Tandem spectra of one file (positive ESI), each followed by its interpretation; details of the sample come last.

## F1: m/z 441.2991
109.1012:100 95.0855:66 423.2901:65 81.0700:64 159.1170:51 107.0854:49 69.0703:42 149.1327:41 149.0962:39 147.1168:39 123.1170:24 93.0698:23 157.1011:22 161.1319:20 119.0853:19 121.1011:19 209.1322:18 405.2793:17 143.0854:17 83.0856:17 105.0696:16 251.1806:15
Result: Tentative composition C28H41O4+. Possibly formed in the source. RT 285 s.
Annotated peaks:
423.2901 C28H39O3+ (H2O lost)
405.2793 C28H37O2+ (2 H2O lost)
209.1322 C16H17+
161.1319 C12H17+
159.1170 C12H15+
157.1011 C12H13+
149.1327 C11H17+
149.0962 C10H13O+
147.1168 C11H15+
143.0854 C11H11+
123.1170 C9H15+
121.1011 C9H13+
119.0853 C9H11+
109.1012 C8H13+
107.0854 C8H11+
105.0696 C8H9+
95.0855 C7H11+
93.0698 C7H9+
83.0856 C6H11+
81.0700 C6H9+
69.0703 C5H9+

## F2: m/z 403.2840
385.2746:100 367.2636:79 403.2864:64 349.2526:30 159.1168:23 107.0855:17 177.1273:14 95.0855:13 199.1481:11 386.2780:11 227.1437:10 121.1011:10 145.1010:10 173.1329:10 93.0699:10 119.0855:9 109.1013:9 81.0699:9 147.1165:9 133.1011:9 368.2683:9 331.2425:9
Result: Composition C25H39O4+; not identified further. RT 277 s.
Annotated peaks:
403.2864 C25H39O4+ precursor
385.2746 C25H37O3+ (H2O lost)
367.2636 C25H35O2+ (2 H2O lost)
349.2526 C25H33O+ (3 H2O lost)
331.2425 C25H31+ (H8O4 lost)
227.1437 C16H19O+ (C9H20O3 lost)
199.1481 C15H19+
177.1273 C12H17O+
173.1329 C13H17+
159.1168 C12H15+
147.1165 C11H15+
145.1010 C11H13+
133.1011 C10H13+
121.1011 C9H13+
119.0855 C9H11+
109.1013 C8H13+
107.0855 C8H11+
95.0855 C7H11+
93.0699 C7H9+
81.0699 C6H9+

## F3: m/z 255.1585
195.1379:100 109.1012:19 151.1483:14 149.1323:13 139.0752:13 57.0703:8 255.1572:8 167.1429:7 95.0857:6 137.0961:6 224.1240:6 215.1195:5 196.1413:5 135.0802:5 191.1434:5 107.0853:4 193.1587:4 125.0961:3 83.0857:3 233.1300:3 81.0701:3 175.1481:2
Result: C14H23O4+; most likely C14H22O4 as [M+H]+. No structure assigned. RT 283 s.
Annotated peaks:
255.1572 C14H23O4+ precursor
195.1379 C12H19O2+ (C2H4O2 lost)
191.1434 C13H19O+ (CH2O2 + H2O lost)
167.1429 C11H19O+ (C3H4O3 lost)
151.1483 C11H19+ (C3H4O4 lost)
149.1323 C11H17+ (C3H6O4 lost)
139.0752 C8H11O2+ (C6H12O2 lost)
137.0961 C9H13O+ (C5H10O3 lost)
135.0802 C9H11O+ (C5H12O3 lost)
109.1012 C8H13+ (C6H10O4 lost)
95.0857 C7H11+ (C7H12O4 lost)
57.0703 C4H9+ (C10H14O4 lost)

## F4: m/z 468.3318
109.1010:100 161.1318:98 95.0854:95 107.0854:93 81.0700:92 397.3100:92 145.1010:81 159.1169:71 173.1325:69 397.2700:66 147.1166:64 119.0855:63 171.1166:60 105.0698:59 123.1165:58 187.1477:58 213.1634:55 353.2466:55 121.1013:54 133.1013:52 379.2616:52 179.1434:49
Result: C26H46NO6+; most likely C26H42O6 as [M+NH4]+. No structure assigned. RT 278 s.
Annotated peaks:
379.2616 C26H35O2+ (H11NO4 lost)
353.2466 C24H33O2+ (C2H13NO4 lost)
213.1634 C16H21+
187.1477 C14H19+
179.1434 C12H19O+
173.1325 C13H17+
171.1166 C13H15+
161.1318 C12H17+
159.1169 C12H15+
147.1166 C11H15+
145.1010 C11H13+
133.1013 C10H13+
123.1165 C9H15+
121.1013 C9H13+
119.0855 C9H11+
109.1010 C8H13+
107.0854 C8H11+
105.0698 C8H9+
95.0854 C7H11+
81.0700 C6H9+

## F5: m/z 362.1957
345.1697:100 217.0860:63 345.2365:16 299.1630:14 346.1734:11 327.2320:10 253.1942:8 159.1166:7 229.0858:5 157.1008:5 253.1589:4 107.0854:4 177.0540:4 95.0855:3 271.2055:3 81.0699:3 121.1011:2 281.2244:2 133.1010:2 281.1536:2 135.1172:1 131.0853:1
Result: C20H28NO5+; most likely C20H24O5 as [M+NH4]+. No structure assigned. RT 276 s.
Annotated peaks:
345.1697 C20H25O5+ (NH3 lost)
299.1630 C19H23O3+ (CH5NO2 lost)
253.1942 C19H25+ (CH3NO5 lost)
253.1589 C18H21O+ (C2H7NO4 lost)
229.0858 C14H13O3+ (C6H15NO2 lost)
217.0860 C13H13O3+ (C7H15NO2 lost)
159.1166 C12H15+
157.1008 C12H13+
107.0854 C8H11+

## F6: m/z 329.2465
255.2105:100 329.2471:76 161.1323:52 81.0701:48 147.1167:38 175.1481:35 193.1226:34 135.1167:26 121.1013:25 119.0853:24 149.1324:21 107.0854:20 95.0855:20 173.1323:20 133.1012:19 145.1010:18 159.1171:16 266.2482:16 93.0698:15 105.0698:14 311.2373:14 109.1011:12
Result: Composition C22H33O2+; not identified further. RT 278 s.
Annotated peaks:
329.2471 C22H33O2+ precursor
311.2373 C22H31O+ (H2O lost)
255.2105 C19H27+ (C3H6O2 lost)
193.1226 C12H17O2+ (C10H16 lost)
175.1481 C13H19+ (C9H14O2 lost)
173.1323 C13H17+ (C9H16O2 lost)
161.1323 C12H17+ (C10H16O2 lost)
159.1171 C12H15+ (C10H18O2 lost)
149.1324 C11H17+ (C11H16O2 lost)
147.1167 C11H15+ (C11H18O2 lost)
145.1010 C11H13+ (C11H20O2 lost)
135.1167 C10H15+ (C12H18O2 lost)
133.1012 C10H13+ (C12H20O2 lost)
121.1013 C9H13+
119.0853 C9H11+
109.1011 C8H13+
107.0854 C8H11+
105.0698 C8H9+
95.0855 C7H11+
93.0698 C7H9+
81.0701 C6H9+

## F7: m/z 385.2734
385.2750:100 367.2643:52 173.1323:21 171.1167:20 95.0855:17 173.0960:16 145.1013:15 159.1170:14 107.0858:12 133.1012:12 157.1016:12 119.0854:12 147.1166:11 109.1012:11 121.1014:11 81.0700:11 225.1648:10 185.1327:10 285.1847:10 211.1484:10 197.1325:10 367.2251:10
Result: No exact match. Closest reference: 1beta,3alpha,7alpha-Trihydroxy-5beta-cholan-24-oic Acid, CC(CCC(=O)O)C1CCC2C3C(O)CC4CC(O)CC(O)C4(C)C3CCC12C ([M+H-2H2O]+ 373.2737), shifted by +12.0000 (+C). Ion formula C25H37O3+. Treat the relationship as a lead only. RT 282 s.
Annotated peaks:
385.2750 C25H37O3+ precursor
367.2643 C25H35O2+ (H2O lost)
285.1847 C19H25O2+ (C6H12O lost)
225.1648 C17H21+ (C8H16O3 lost)
211.1484 C16H19+ (C9H18O3 lost)
197.1325 C15H17+ (C10H20O3 lost)
185.1327 C14H17+
173.1323 C13H17+
171.1167 C13H15+
159.1170 C12H15+
157.1016 C12H13+
147.1166 C11H15+
145.1013 C11H13+
133.1012 C10H13+
121.1014 C9H13+
119.0854 C9H11+
109.1012 C8H13+
107.0858 C8H11+
95.0855 C7H11+

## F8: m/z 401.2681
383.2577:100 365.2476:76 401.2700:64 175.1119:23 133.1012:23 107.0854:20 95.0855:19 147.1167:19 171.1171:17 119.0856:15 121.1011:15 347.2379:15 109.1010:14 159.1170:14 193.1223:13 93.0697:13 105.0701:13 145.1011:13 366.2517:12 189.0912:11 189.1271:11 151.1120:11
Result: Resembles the [M+H-H2O]+ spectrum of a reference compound (CC(CCC(=O)O)C1CCC2C3CC(=O)C4CC(O)CCC4(C)C3CCC12C, m/z 373.2737); the precursor differs by +CO. That gives C25H37O4+. Treat the relationship as a lead only. RT 280 s.
Annotated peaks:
401.2700 C25H37O4+ precursor
383.2577 C25H35O3+ (H2O lost)
365.2476 C25H33O2+ (2 H2O lost)
347.2379 C25H31O+ (3 H2O lost)
189.1271 C13H17O+
175.1119 C12H15O+
171.1171 C13H15+
159.1170 C12H15+
151.1120 C10H15O+
147.1167 C11H15+
145.1011 C11H13+
133.1012 C10H13+
121.1011 C9H13+
119.0856 C9H11+
109.1010 C8H13+
107.0854 C8H11+
105.0701 C8H9+
95.0855 C7H11+

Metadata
Sample origin: Rattus norvegicus
MS platform: maXis
This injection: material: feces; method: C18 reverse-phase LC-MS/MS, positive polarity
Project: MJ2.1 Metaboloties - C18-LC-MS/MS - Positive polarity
